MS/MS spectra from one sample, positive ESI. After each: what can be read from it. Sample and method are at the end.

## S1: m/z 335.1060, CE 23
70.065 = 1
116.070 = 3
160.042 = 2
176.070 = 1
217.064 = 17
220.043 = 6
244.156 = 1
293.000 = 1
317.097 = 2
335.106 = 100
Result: Putatively Penicillin G (C16H18N2O4S, [M+H]+): CC1(C)SC2C(N=C(O)Cc3ccccc3)C(=O)N2C1C(=O)O Isomers are not excluded. Observed at 1.6 min.
Peak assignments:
335.106 C16H19N2O4S+ (precursor)
220.043 C11H10NO2S+
217.064 C8H13N2O3S+
176.070 C10H10NO2+
160.042 C6H10NO2S+
116.070 C5H10NO2+
70.065 C4H8N+

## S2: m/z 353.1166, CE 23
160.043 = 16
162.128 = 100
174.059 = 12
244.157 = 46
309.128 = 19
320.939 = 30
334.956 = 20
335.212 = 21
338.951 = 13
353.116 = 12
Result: Ion formula C16H21N2O5S+; adduct and structure open. Another ion of the same compound would help confirm this. (p = 0.92). Observed at 1.7 min.
Peak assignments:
353.116 C16H21N2O5S+ (precursor)
244.157 C15H20N2O+•
174.059 C7H12NO2S+
162.128 C11H16N+
160.043 C6H10NO2S+

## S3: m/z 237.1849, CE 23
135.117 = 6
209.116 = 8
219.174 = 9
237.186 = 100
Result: Ion formula C15H25O2+; adduct and structure open. (p = 0.99). Observed at 2.2 min.
Peak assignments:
237.186 C15H25O2+ (precursor)
219.174 C15H23O+ (H2O lost)
135.117 C10H15+

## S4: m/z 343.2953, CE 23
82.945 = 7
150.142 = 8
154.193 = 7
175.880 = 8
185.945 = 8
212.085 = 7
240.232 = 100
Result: Ion formula C19H39N2O3+; adduct and structure open. Class: Carboxylic acids and derivatives. (p = 0.97). Observed at 2.2 min.
Peak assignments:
240.232 C15H30NO+

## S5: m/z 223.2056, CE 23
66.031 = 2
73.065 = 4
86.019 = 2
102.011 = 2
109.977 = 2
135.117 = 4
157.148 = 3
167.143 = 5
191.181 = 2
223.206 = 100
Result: Ion formula C15H27O+; adduct and structure open. (p = 0.92). Observed at 2.2 min.
Peak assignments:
223.206 C15H27O+ (precursor)
167.143 C11H19O+ (C4H8 lost)
135.117 C10H15+ (C5H12O lost)
73.065 C4H9O+

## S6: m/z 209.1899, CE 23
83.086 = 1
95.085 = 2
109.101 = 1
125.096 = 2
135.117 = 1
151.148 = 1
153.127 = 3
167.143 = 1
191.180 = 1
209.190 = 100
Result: Ion formula C14H25O+; adduct and structure open. (p = 1.00). Observed at 2.4 min.
Structure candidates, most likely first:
2,4,7,9-Tetramethyl-5-decyne-4,7-diol, CC(C)CC(C)(O)C#CC(C)(O)CC(C)C as [M+H-H2O]+: 0.30
1,3a,7,7,7a-pentamethyl-3,4,5,6-tetrahydro-1H-inden-2-one, CC1C(=O)CC2(C)CCCC(C)(C)C12C as [M+H]+: 0.06
2-hexyl-4,4-dimethylcyclohex-2-en-1-one, CCCCCCC1=CC(C)(C)CCC1=O as [M+H]+: 0.03
3-hexyl-5,5-dimethylcyclohex-2-en-1-one, CCCCCCC1=CC(=O)CC(C)(C)C1 as [M+H]+: 0.03
something else: 0.58
Peak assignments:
209.190 C14H25O+ (precursor)
191.180 C14H23+ (H2O lost)
167.143 C11H19O+ (C3H6 lost)
153.127 C10H17O+ (C4H8 lost)
151.148 C11H19+ (C3H6O lost)
135.117 C10H15+ (C4H10O lost)
125.096 C8H13O+ (C6H12 lost)
109.101 C8H13+
95.085 C7H11+
83.086 C6H11+

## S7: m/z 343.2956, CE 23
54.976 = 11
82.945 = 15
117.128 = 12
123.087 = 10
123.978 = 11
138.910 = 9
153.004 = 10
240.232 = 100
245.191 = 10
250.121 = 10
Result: Ion formula C19H39N2O3+; adduct and structure open. Class: Carboxylic acids and derivatives. (p = 0.98). Observed at 2.6 min.
Peak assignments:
240.232 C15H30NO+
117.128 C7H17O+

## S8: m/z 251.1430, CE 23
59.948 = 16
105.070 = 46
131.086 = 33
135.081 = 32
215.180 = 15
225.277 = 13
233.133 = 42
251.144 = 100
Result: Ion formula C18H19O+; adduct and structure open. (p = 1.00). Observed at 3.0 min.
Peak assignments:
251.144 C18H19O+ (precursor)
233.133 C18H17+ (H2O lost)
135.081 C9H11O+
131.086 C10H11+
105.070 C8H9+

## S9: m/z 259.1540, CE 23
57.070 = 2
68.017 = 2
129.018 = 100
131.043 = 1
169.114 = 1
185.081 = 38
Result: Ion C13H23O5+, likely [M+H]+ of C13H22O5; structure open. Class: Keto acids and derivatives. (p = 0.94). Observed at 3.2 min.
Structure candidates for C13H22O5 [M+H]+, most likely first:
bis(2-methylpropyl) 3-oxopentanedioate, CC(C)COC(=O)CC(=O)CC(=O)OCC(C)C: 0.06
dibutyl 3-oxopentanedioate, CCCCOC(=O)CC(=O)CC(=O)OCCCC: 0.06
dibutyl 2-acetylpropanedioate, CCCCOC(=O)C(C(C)=O)C(=O)OCCCC: 0.06
bis(2-methylpropyl) 2-acetylpropanedioate, CC(=O)C(C(=O)OCC(C)C)C(=O)OCC(C)C: 0.05
something else: 0.77
Peak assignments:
185.081 C9H13O4+ (C4H10O lost)
129.018 C5H5O4+

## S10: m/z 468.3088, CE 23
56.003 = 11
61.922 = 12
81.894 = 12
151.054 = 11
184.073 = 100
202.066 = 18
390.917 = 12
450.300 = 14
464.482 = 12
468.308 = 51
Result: Ion formula C22H47NO7P+; adduct and structure open. Class: Glycerophospholipids. (p = 0.99). Observed at 3.4 min.
Peak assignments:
468.308 C22H47NO7P+ (precursor)
184.073 C5H15NO4P+
151.054 C12H7+

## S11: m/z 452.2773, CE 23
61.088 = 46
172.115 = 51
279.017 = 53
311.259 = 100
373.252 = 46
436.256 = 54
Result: LPE 16:1, C21H42NO7P, [M+H]+; lysophosphatidylethanolamine by its class-specific fragments. Double-bond position and branching are not determined. Observed at 3.5 min.

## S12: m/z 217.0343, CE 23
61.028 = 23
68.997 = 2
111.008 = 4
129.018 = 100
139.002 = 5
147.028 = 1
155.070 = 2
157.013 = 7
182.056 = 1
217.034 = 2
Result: Ion formula C8H9O7+; adduct and structure open. Class: Carboxylic acids and derivatives. (p = 0.97). Observed at 4.0 min.
Peak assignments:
217.034 C8H9O7+ (precursor)
157.013 C6H5O5+ (C2H4O2 lost)
129.018 C5H5O4+ (C3H4O3 lost)
61.028 C2H5O2+

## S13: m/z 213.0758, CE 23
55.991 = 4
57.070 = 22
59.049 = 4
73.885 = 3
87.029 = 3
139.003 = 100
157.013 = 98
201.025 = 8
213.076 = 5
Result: Ion C10H13O5+, likely [M+H]+ of C10H12O5; structure open. Class: Furans. (p = 0.99). Observed at 4.0 min.
Structure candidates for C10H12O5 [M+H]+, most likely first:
2-butoxycarbonylfuran-3-carboxylic acid, CCCCOC(=O)c1occc1C(=O)O: 0.09
3-butoxycarbonylfuran-2-carboxylic acid, CCCCOC(=O)c1ccoc1C(=O)O: 0.03
something else: 0.88
Peak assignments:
213.076 C10H13O5+ (precursor)
157.013 C6H5O5+ (C4H8 lost)
59.049 C3H7O+
57.070 C4H9+

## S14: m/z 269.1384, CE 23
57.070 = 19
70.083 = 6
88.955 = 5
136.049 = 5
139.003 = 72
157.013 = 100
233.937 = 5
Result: Ion C14H21O5+, likely [M+H]+ of C14H20O5; structure open. Class: Furans. (p = 0.92). Observed at 4.0 min.
Peak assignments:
157.013 C6H5O5+
57.070 C4H9+

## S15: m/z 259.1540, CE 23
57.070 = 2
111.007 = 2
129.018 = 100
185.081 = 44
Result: Ion C13H23O5+, likely [M+H]+ of C13H22O5; structure open. Class: Keto acids and derivatives. (p = 0.94). Observed at 4.1 min.
Structure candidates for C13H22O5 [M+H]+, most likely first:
bis(2-methylpropyl) 3-oxopentanedioate, CC(C)COC(=O)CC(=O)CC(=O)OCC(C)C: 0.07
dibutyl 3-oxopentanedioate, CCCCOC(=O)CC(=O)CC(=O)OCCCC: 0.07
dibutyl 2-acetylpropanedioate, CCCCOC(=O)C(C(C)=O)C(=O)OCCCC: 0.06
bis(2-methylpropyl) 2-acetylpropanedioate, CC(=O)C(C(=O)OCC(C)C)C(=O)OCC(C)C: 0.05
something else: 0.75
Peak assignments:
185.081 C9H13O4+ (C4H10O lost)
129.018 C5H5O4+

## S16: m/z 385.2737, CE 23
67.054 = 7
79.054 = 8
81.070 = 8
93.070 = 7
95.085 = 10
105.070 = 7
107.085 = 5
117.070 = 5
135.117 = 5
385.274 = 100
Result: Ion formula C25H37O3+; adduct and structure open. (p = 1.00). Observed at 4.2 min.
Peak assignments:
385.274 C25H37O3+ (precursor)
135.117 C10H15+
117.070 C9H9+
107.085 C8H11+
105.070 C8H9+
95.085 C7H11+
93.070 C7H9+
81.070 C6H9+
79.054 C6H7+
67.054 C5H7+

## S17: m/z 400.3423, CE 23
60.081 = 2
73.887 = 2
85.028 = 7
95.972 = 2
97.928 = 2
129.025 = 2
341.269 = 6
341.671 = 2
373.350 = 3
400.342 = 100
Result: Level 3: CAR 16:0 | C23H45NO4 | [M+H]+. Observed at 4.3 min.
Peak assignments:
400.342 C23H46NO4+ (precursor)
341.269 C20H37O4+ (C3H9N lost)
85.028 C4H5O2+
60.081 C3H10N+

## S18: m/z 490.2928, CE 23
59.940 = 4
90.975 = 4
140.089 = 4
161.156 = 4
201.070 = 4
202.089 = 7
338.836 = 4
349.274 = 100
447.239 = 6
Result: [M+H]+ of LPE 19:3, C24H44NO7P (rule-based lipid annotation). Double-bond position and branching are not determined. Observed at 4.3 min.
Peak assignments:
349.274 C22H37O3+
201.070 C16H9+

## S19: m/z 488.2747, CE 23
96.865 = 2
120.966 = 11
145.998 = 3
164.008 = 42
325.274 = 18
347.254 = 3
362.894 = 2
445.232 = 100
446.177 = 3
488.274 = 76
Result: Ion C22H44NNaO7P+, likely [M+Na]+ of C22H44NO7P; structure open. Class: Glycerophospholipids. (p = 0.99). Observed at 4.3 min.
Peak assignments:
488.274 C22H44NNaO7P+ (precursor)
445.232 C20H39NaO7P+ (C2H5N lost)
325.274 C20H37O3+
164.008 C2H8NNaO4P+

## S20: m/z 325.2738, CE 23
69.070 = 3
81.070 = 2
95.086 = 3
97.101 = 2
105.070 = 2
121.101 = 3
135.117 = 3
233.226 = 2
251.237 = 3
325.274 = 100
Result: Ion formula C20H37O3+; adduct and structure open. Possibly formed in the source. (p = 0.97). Observed at 4.3 min.
Peak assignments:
325.274 C20H37O3+ (precursor)
251.237 C17H31O+ (C3H6O2 lost)
233.226 C17H29+ (C3H8O3 lost)
135.117 C10H15+
121.101 C9H13+
105.070 C8H9+
97.101 C7H13+
95.086 C7H11+
81.070 C6H9+
69.070 C5H9+

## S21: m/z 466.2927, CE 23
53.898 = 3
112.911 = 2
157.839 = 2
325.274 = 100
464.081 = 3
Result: Fragments are those of a lysophosphatidylethanolamine. Mass fits LPE 17:1, C22H44NO7P, as [M+H]+. Observed at 4.3 min.
Peak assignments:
325.274 C20H37O3+

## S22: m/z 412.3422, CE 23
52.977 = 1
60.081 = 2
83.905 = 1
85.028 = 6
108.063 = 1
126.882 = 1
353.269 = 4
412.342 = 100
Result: Level 3: CAR 17:1 | C24H45NO4 | [M+H]+. Observed at 4.3 min.
Peak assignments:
412.342 C24H46NO4+ (precursor)
353.269 C21H37O4+ (C3H9N lost)
85.028 C4H5O2+
60.081 C3H10N+

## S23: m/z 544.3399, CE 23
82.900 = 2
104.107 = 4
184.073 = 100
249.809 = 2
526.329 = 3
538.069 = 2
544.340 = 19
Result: LPC 20:4, C28H50NO7P, [M+H]+; lysophosphatidylcholine by its class-specific fragments. The chain is known only by its carbons and double bonds. Observed at 4.3 min.
Peak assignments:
544.340 C28H51NO7P+ (precursor)
184.073 C5H15NO4P+

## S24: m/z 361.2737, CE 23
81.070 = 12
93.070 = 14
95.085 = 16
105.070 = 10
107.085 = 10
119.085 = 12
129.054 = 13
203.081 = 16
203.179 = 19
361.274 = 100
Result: Ion formula C23H37O3+; adduct and structure open. (p = 1.00). Observed at 4.3 min.
Peak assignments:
361.274 C23H37O3+ (precursor)
203.179 C15H23+
129.054 C6H9O3+
119.085 C9H11+
107.085 C8H11+
105.070 C8H9+
95.085 C7H11+
93.070 C7H9+
81.070 C6H9+

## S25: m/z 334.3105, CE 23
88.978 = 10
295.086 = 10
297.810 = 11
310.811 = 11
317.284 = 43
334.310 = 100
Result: Ion formula C22H40NO+; adduct and structure open. (p = 0.98). Observed at 4.5 min.
Peak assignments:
334.310 C22H40NO+ (precursor)
317.284 C22H37O+ (NH3 lost)

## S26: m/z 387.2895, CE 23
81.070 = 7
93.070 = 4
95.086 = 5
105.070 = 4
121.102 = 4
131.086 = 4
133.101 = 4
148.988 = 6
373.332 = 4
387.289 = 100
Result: Ion formula C25H39O3+; adduct and structure open. (p = 0.96). Observed at 4.5 min.
Structure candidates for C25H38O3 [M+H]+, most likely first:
CC1(C)CCCC2(C)C1CCC1(C)C2CC(O)C2(C)C(C=O)C(C=O)=CCC12: 0.14
C=C1CCCC2C1(C)CCC(C)C2(C)CCC(C)=CCC(O)C1=CC(=O)OC1: 0.03
something else: 0.83
Peak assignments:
387.289 C25H39O3+ (precursor)
133.101 C10H13+
131.086 C10H11+
121.102 C9H13+
105.070 C8H9+
95.086 C7H11+
93.070 C7H9+
81.070 C6H9+

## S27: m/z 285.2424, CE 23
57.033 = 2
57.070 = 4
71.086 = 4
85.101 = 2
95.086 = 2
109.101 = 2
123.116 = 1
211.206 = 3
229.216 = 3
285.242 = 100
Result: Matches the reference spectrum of MG 14:0: C17H34O4, ion [M+H-H2O]+. Branching and the place of the chain on the backbone are not determined. (monoacylglycerol). Observed at 4.5 min.
Peak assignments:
285.242 C17H33O3+ (precursor)
229.216 C14H29O2+ (C3H4O lost)
211.206 C14H27O+ (C3H6O2 lost)
123.116 C9H15+
109.101 C8H13+
95.086 C7H11+
85.101 C6H13+
71.086 C5H11+
57.070 C4H9+
57.033 C3H5O+

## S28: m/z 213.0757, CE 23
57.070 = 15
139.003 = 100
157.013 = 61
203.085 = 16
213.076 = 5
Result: Ion C10H13O5+, likely [M+H]+ of C10H12O5; structure open. Class: Furans. (p = 0.99). Observed at 4.6 min.
Structure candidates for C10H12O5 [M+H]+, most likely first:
2-butoxycarbonylfuran-3-carboxylic acid, CCCCOC(=O)c1occc1C(=O)O: 0.09
3-butoxycarbonylfuran-2-carboxylic acid, CCCCOC(=O)c1ccoc1C(=O)O: 0.03
something else: 0.88
Peak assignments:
213.076 C10H13O5+ (precursor)
157.013 C6H5O5+ (C4H8 lost)
57.070 C4H9+

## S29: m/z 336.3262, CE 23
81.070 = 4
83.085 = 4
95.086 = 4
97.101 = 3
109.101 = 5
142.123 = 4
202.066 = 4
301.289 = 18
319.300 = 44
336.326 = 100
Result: Ion formula C22H42NO+; adduct and structure open. (p = 0.99). Observed at 4.6 min.
Peak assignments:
336.326 C22H42NO+ (precursor)
319.300 C22H39O+ (NH3 lost)
301.289 C22H37+ (H2O + NH3 lost)
142.123 C8H16NO+
109.101 C8H13+
97.101 C7H13+
95.086 C7H11+
83.085 C6H11+
81.070 C6H9+

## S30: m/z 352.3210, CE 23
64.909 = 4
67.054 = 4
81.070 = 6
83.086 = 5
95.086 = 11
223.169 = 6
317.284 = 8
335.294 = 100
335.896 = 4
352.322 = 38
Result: Ion formula C22H42NO2+; adduct and structure open. (p = 0.99). Observed at 4.7 min.
Peak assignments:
352.322 C22H42NO2+ (precursor)
335.294 C22H39O2+ (NH3 lost)
317.284 C22H37O+ (H2O + NH3 lost)
223.169 C14H23O2+
95.086 C7H11+
83.086 C6H11+
81.070 C6H9+
67.054 C5H7+

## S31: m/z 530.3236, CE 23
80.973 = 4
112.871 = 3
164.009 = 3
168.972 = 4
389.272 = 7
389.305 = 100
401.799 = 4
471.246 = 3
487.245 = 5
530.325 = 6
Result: lysophosphatidylethanolamine; LPE 22:4; C27H48NO7P; [M+H]+. Double-bond position and branching are not determined. Observed at 4.7 min.
Peak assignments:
530.325 C27H49NO7P+ (precursor)
389.305 C25H41O3+

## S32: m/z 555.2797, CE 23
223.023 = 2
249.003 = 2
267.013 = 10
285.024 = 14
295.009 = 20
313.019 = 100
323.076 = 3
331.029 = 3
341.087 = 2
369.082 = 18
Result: Tentative composition C28H43O11+. (p = 0.50). Observed at 4.7 min.
Peak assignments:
369.082 C16H17O10+
313.019 C12H9O10+
295.009 C12H7O9+
285.024 C11H9O9+
267.013 C11H7O8+

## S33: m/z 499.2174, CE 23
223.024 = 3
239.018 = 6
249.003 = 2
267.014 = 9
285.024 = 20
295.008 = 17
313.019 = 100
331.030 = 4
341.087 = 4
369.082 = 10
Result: The ion is best explained as C24H35O11+. Observed at 4.7 min.
Peak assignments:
369.082 C16H17O10+
313.019 C12H9O10+
285.024 C11H9O9+
267.014 C11H7O8+
239.018 C10H7O7+

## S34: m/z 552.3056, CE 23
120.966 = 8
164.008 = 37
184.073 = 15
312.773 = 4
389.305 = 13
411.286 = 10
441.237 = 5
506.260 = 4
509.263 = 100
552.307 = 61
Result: Ion formula C27H48NNaO7P+; adduct and structure open. Class: Glycerophospholipids. (p = 0.97). Observed at 4.8 min.
Peak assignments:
552.307 C27H48NNaO7P+ (precursor)
509.263 C25H43NaO7P+ (C2H5N lost)
441.237 C21H39NaO6P+
411.286 C25H40NaO3+
389.305 C25H41O3+
164.008 C2H8NNaO4P+

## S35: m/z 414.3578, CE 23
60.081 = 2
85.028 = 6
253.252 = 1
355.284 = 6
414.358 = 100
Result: Ion formula C24H48NO4+; adduct and structure open. (p = 1.00). Observed at 4.8 min.
Peak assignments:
414.358 C24H48NO4+ (precursor)
355.284 C21H39O4+ (C3H9N lost)
253.252 C17H33O+
85.028 C4H5O2+
60.081 C3H10N+

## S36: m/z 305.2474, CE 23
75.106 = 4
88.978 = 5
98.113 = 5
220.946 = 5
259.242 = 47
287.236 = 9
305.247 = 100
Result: Ion formula C20H33O2+; adduct and structure open. (p = 0.99). Observed at 4.8 min.
Structure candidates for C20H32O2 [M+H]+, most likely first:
8-Abietenic acid, CC(C)C1CCC2=C(CCC3C(C)(C(=O)O)CCCC23C)C1: 0.20
8(14)-Abietenic acid, CC(C)C1C=C2CCC3C(C)(C(=O)O)CCCC3(C)C2CC1: 0.05
something else: 0.75
Peak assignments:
305.247 C20H33O2+ (precursor)
287.236 C20H31O+ (H2O lost)
259.242 C19H31+ (CH2O2 lost)

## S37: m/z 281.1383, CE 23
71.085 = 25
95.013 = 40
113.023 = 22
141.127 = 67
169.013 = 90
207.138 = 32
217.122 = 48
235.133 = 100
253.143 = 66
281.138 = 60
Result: Ion formula C15H21O5+; adduct and structure open. (p = 1.00). Observed at 4.8 min.
Peak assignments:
281.138 C15H21O5+ (precursor)
253.143 C14H21O4+ (CO lost)
235.133 C14H19O3+ (CH2O2 lost)
217.122 C14H17O2+ (CH2O2 + H2O lost)
207.138 C13H19O2+ (C2H2O3 lost)
169.013 C7H5O5+
141.127 C9H17O+
113.023 C5H5O3+
95.013 C5H3O2+
71.085 C5H11+

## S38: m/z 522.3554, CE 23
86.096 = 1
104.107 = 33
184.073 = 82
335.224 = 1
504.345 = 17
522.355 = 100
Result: [M+H]+ of LPC 18:1, C26H52NO7P (rule-based lipid annotation). The chain is known only by its carbons and double bonds. Observed at 4.8 min.
Peak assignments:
522.355 C26H53NO7P+ (precursor)
504.345 C26H51NO6P+ (H2O lost)
184.073 C5H15NO4P+
104.107 C5H14NO+

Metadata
Source: Homo sapiens
Mass spectrometer: Thermo Orbitrap Exploris 240
Sample: treatment: HCMV infection (TB40/E-GFP); strain: HFF-hTERT fibroblasts; time: 72 hours post infection; material: cultured fibroblast cells; sample source: Primary human fibroblast cells (HFF)
Dataset: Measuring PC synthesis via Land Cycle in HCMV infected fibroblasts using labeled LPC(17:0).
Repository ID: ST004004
